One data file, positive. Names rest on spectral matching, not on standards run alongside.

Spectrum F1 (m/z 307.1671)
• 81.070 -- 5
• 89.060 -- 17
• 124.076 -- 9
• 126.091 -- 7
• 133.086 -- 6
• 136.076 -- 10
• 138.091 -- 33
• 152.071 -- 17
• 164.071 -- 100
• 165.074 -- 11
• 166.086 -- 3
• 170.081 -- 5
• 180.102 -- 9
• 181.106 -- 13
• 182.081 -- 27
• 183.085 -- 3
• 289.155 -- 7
Composition C16H23N2O4+; not identified further. (p = 0.99). It comes off at 150 s.

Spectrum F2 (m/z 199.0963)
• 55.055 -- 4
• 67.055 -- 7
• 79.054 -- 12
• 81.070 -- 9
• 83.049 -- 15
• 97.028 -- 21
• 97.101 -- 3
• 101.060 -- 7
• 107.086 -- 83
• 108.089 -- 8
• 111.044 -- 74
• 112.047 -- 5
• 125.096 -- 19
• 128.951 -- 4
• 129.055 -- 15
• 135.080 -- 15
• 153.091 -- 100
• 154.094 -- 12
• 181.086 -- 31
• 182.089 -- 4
Composition C10H15O4+; not identified further. (p = 1.00). It comes off at 142 s.

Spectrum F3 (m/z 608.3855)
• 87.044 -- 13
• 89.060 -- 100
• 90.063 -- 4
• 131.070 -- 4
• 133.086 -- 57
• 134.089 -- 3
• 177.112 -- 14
Formula C26H54O14, ion [M+NH4]+. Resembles HO-PEG13-OH (OCCOCCOCCOCCOCCOCCOCCOCCOCCOCCOCCOCCOCCO) but not peak for peak; possibly an isomer. It comes off at 152 s.

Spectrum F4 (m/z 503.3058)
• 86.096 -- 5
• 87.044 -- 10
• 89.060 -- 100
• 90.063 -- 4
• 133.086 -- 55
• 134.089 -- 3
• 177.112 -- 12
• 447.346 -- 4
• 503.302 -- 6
[M+H]+, C22H46O12, OCCOCCOCCOCCOCCOCCOCCOCCOCCOCCOCCO, undecaethylene glycol [level 2]. (Organic oxygen compounds / Organooxygen compounds). It comes off at 144 s.

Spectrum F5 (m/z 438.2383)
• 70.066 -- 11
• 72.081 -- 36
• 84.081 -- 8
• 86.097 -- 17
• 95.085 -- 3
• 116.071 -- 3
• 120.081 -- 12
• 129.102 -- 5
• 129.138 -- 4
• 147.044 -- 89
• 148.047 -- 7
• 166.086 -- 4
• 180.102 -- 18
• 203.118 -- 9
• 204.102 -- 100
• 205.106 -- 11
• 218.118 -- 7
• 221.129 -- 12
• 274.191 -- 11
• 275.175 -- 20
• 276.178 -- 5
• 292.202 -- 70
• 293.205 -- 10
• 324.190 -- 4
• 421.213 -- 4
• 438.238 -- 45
Formula C25H31N3O4, ion [M+H]+. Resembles Dicoumaroyl Spermidine (O=C(C=Cc1ccc(O)cc1)NCCCCNCCCNC(=O)C=Cc1ccc(O)cc1) but not peak for peak; possibly an isomer. It comes off at 150 s.

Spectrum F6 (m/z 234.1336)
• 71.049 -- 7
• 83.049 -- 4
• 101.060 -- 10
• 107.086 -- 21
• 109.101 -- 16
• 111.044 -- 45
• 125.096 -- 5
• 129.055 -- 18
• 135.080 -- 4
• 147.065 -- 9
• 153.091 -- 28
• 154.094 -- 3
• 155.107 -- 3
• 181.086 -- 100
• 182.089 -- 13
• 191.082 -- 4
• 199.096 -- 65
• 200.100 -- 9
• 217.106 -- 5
Ion C10H20NO5+, likely [M+NH4]+ of C10H16O5; structure open. (p = 0.98). It comes off at 143 s.

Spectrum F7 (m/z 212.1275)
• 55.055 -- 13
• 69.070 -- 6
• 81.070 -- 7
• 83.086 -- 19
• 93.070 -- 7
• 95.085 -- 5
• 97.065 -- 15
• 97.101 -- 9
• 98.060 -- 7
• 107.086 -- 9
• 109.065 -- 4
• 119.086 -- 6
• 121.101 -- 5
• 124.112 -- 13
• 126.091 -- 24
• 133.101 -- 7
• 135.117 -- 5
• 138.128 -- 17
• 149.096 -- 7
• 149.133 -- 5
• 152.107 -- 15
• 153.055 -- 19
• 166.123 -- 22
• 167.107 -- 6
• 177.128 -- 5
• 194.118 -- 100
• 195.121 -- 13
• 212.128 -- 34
Ion C11H18NO3+, likely [M+H]+ of C11H17NO3; structure open. (p = 0.78). It comes off at 148 s.

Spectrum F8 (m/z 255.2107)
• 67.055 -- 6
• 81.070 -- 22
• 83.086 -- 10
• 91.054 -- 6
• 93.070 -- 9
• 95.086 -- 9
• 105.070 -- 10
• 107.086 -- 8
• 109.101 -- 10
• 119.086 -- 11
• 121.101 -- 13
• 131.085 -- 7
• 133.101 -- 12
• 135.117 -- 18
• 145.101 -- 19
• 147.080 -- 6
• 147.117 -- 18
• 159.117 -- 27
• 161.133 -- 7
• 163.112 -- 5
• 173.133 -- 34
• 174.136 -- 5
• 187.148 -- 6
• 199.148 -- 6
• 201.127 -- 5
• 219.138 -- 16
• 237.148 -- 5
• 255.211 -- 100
Composition C19H27+; not identified further. Class: Steroids and steroid derivatives. (p = 1.00). It comes off at 145 s.

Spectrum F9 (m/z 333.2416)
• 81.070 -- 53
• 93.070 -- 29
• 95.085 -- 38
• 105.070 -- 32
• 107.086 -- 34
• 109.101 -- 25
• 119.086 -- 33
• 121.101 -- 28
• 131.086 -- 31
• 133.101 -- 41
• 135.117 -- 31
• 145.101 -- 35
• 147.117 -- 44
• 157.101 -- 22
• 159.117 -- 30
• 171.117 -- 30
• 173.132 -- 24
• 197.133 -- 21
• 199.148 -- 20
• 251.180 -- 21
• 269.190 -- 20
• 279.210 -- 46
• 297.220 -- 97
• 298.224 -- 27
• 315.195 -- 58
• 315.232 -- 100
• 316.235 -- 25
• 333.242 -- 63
Composition C21H33O3+; not identified further. (p = 1.00). It comes off at 158 s.

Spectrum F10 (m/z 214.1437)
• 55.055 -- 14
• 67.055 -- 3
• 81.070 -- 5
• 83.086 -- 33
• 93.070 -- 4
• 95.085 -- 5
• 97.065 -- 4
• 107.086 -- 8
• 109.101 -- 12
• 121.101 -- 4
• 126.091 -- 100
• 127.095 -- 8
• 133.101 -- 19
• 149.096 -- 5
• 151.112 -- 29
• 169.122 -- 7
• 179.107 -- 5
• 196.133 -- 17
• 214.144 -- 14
Composition C11H20NO3+; not identified further. (p = 0.96). It comes off at 140 s.

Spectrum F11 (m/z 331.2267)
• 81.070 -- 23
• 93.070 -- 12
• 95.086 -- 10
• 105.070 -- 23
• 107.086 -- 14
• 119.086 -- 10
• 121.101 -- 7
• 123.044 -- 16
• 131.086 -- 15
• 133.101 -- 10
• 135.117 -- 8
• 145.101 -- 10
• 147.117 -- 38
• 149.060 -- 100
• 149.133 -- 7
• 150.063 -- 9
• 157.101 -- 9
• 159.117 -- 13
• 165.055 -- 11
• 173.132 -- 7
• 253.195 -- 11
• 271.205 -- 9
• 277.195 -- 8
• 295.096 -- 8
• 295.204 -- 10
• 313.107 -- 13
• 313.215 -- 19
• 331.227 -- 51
Composition C21H31O3+; not identified further. (p = 1.00). It comes off at 149 s.

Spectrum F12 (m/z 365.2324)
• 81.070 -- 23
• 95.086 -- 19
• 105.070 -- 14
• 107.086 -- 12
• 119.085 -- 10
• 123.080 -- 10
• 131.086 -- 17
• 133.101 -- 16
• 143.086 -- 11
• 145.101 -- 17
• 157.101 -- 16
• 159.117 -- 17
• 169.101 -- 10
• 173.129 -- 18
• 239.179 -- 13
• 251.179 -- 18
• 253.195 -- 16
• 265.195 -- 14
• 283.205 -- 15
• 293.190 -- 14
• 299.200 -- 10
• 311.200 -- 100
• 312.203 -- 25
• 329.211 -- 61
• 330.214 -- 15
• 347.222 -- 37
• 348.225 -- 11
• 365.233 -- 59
Composition C21H33O5+; not identified further. (p = 1.00). It comes off at 151 s.

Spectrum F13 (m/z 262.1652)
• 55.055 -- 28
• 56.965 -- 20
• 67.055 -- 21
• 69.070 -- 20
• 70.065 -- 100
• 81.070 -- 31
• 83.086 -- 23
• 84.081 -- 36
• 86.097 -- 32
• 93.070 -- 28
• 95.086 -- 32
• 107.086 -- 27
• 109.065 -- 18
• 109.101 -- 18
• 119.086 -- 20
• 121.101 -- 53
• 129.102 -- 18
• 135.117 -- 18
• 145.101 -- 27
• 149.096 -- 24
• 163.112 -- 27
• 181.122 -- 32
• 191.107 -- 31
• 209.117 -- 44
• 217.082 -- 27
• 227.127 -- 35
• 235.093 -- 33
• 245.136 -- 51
Composition C12H24NO5+; not identified further. (p = 0.99). It comes off at 144 s.

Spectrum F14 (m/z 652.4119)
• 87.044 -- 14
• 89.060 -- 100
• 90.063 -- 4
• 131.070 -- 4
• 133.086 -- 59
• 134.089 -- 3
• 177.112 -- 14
C28H58O15, [M+NH4]+: HO-PEG14-OH or an isomer (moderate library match). O(CCOCCOCCOCCO)CCOCCOCCOCCOCCOCCOCCOCCOCCOCCO. It comes off at 155 s.

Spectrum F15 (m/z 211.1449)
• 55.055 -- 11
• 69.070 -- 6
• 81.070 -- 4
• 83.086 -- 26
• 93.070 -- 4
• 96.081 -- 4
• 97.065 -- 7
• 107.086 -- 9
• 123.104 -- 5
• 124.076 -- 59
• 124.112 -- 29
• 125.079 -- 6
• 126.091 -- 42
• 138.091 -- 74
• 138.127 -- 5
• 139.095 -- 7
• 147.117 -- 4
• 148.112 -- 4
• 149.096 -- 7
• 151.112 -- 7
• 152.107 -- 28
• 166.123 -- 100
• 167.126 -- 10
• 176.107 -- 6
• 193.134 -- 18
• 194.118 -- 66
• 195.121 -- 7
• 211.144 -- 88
Composition C11H19N2O2+; not identified further. (p = 0.98). It comes off at 160 s.

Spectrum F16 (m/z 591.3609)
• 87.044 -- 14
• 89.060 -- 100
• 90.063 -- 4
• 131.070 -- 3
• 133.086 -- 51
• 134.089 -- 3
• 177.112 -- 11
Neutral formula C26H54O14 ([M+H]+); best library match HO-PEG13-OH, SMILES OCCOCCOCCOCCOCCOCCOCCOCCOCCOCCOCCOCCOCCO. It comes off at 152 s.

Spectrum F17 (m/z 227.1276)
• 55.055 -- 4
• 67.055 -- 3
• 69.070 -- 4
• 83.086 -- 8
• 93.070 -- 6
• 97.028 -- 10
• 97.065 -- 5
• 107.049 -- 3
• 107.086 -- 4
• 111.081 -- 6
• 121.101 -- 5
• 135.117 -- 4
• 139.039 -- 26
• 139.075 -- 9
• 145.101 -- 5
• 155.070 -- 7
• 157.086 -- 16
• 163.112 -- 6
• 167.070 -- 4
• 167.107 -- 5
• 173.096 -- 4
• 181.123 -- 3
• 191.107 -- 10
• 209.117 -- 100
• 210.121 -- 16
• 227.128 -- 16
Ion C12H19O4+, likely [M+H]+ of C12H18O4; structure open. (p = 0.92). It comes off at 157 s.
Ranked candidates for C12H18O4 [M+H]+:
3-(1-hydroxybutylidene)-6-propyloxane-2,4-dione, CCCC(O)=C1C(=O)CC(CCC)OC1=O, p=0.06
Pesthetoxin, CCCCCCC1OC(=O)C(C(C)=O)=C1O, p=0.04
other, p=0.90

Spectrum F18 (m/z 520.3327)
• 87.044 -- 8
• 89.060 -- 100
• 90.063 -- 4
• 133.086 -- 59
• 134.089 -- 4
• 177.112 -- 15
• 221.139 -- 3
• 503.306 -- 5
Neutral formula C22H46O12 ([M+NH4]+); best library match undecaethylene glycol, SMILES O(CCOCCOCCOCCOCCO)CCOCCOCCOCCOCCOCCO. Compound class: Organooxygen compounds. It comes off at 142 s.

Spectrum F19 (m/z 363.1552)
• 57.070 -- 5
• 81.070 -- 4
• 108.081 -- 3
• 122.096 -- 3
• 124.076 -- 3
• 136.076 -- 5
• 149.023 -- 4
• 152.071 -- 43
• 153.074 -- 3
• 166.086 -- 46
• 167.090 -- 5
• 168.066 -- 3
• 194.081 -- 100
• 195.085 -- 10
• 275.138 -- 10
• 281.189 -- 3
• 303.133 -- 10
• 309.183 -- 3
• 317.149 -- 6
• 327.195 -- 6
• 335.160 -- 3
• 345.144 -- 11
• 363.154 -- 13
Ion C18H23N2O6+, likely [M+H]+ of C18H22N2O6; structure open. (p = 0.95). It comes off at 144 s.

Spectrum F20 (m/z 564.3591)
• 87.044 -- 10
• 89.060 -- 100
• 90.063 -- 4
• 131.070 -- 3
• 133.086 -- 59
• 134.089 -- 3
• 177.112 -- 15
C24H50O13, seen as [M+NH4]+. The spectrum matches dodecaethylene glycol, OCCOCCOCCOCCOCCOCCOCCOCCOCCOCCOCCOCCO (MSI level 2). It comes off at 147 s.

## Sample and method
Organism or sample type: Rattus norvegicus
Acquired on: Q Exactive
Material: feces
Dataset: ONR RatStudy
Repository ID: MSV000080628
